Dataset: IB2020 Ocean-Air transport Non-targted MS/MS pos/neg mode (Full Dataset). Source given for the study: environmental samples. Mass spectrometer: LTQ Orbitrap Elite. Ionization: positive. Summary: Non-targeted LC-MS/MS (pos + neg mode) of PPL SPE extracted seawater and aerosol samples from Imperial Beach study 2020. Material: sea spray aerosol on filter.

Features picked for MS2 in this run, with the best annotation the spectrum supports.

Spectrum(id=1, parent_mz=564.3572, charge_state="1+", rt_sec=238, mass_to_charge=np.array([87.0436, 89.0593, 107.0698, 131.0700, 133.0855, 177.1117]), ab=np.array([106, 974, 81, 49, 1000, 233]), assignment=["C4H7O2+", "C4H9O2+", "", "C6H11O3+", "C6H13O3+", "C8H17O4+"])
Call: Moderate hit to dodecaethylene glycol, OCCOCCOCCOCCOCCOCCOCCOCCOCCOCCOCCOCCO; C24H50O13 as [M+NH4]+. The formula is firmer than the structure.

Spectrum(id=2, parent_mz=608.3839, charge_state="1+", rt_sec=249, mass_to_charge=np.array([87.0436, 89.0592, 107.0698, 131.0700, 133.0855, 134.0888, 177.1117]), ab=np.array([125, 967, 83, 49, 1000, 56, 209]), assignment=["C4H7O2+", "C4H9O2+", "", "", "C6H13O3+", "", "C8H17O4+"])
Call: Formula C26H54O14, ion [M+NH4]+. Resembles HO-PEG13-OH (C(COCCOCCO)OCCOCCOCCOCCOCCOCCOCCOCCOCCOCCO) but not peak for peak; possibly an isomer.

Spectrum(id=3, parent_mz=636.4150, charge_state="1+", rt_sec=250, mass_to_charge=np.array([87.0435, 89.0592, 107.0697, 131.0697, 133.0854, 177.1116]), ab=np.array([118, 957, 81, 64, 1000, 206]), assignment=["C4H7O2+", "C4H9O2+", "C4H11O3+", "C6H11O3+", "C6H13O3+", "C8H17O4+"])
Call: C28H62NO14+; most likely C28H58O14 as [M+NH4]+. No structure assigned. Likely class: Organooxygen compounds. Estimated probability 0.94.
Structure candidates for C28H58O14 [M+NH4]+, most likely first: CCOCCOCCOCCOCCOCCOCCOCCOCCOCCOCCOCCOCCOCCO: 19%; OCCOCCOCCOCCOCCOCCOCCCCOCCOCCOCCOCCOCCOCCO (in silico): 13%; none of these: 68%

Spectrum(id=4, parent_mz=652.4101, charge_state="1+", rt_sec=256, mass_to_charge=np.array([87.0436, 89.0592, 107.0697, 131.0698, 133.0854, 177.1116]), ab=np.array([142, 1000, 84, 61, 995, 194]), assignment=["C4H7O2+", "C4H9O2+", "", "C6H11O3+", "C6H13O3+", "C8H17O4+"])
Call: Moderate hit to HO-PEG14-OH, OCCOCCOCCOCCOCCOCCOCCOCCOCCOCCOCCOCCOCCOCCO; C28H58O15 as [M+NH4]+. The formula is firmer than the structure.

Spectrum(id=5, parent_mz=197.1167, charge_state="1+", rt_sec=259, mass_to_charge=np.array([107.0851, 133.1008, 135.1165, 151.1115, 161.0957, 179.1062, 197.1168]), ab=np.array([52, 48, 230, 22, 96, 549, 1000]), assignment=["C8H11+", "C10H13+", "C10H15+", "C10H15O+", "C11H13O+", "C11H15O2+", "precursor"])
Call: Loliolide, C11H16O3, [M+H]+, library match (level 2). SMILES CC1(C)CC(O)CC2(C)OC(=O)C=C12 Isomers are not excluded.

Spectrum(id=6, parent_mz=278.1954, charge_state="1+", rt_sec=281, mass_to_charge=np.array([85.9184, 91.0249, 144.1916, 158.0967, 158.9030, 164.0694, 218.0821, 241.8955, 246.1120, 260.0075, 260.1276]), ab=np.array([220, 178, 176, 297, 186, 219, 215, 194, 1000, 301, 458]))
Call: Unknown.

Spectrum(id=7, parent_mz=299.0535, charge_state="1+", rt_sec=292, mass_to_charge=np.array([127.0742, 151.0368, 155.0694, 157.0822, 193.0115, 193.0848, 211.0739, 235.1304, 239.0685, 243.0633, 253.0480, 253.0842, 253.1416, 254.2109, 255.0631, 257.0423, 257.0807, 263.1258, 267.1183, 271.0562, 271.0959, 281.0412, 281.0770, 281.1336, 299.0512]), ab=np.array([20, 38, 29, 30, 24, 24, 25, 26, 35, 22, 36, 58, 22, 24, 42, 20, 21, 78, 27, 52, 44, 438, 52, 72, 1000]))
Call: Unassigned.

Spectrum(id=8, parent_mz=170.1171, charge_state="1+", rt_sec=293, mass_to_charge=np.array([67.0542, 69.0336, 79.0538, 81.0693, 83.0850, 86.0596, 93.0694, 97.1006, 100.1114, 107.0850, 109.1006, 111.0795, 124.0830, 124.1116, 125.0956, 128.9499, 135.0799, 142.1221, 143.1057, 146.9599, 152.1063, 153.0905, 170.1169]), ab=np.array([26, 19, 47, 21, 110, 29, 55, 312, 26, 298, 43, 23, 20, 155, 469, 29, 283, 376, 28, 24, 149, 225, 1000]), assignment=["C5H7+", "C4H5O+", "C6H7+", "C6H9+", "C6H11+", "C4H8NO+", "C7H9+", "C7H13+", "C6H14N+", "C8H11+", "C8H13+", "C7H11O+", "", "C8H14N+", "C8H13O+", "", "C9H11O+", "C8H16NO+", "C8H15O2+", "", "C9H14NO+", "C9H13O2+", "precursor"])
Call: The ion is C9H16NO2+. Possibly formed in the source. Estimated probability 1.00.
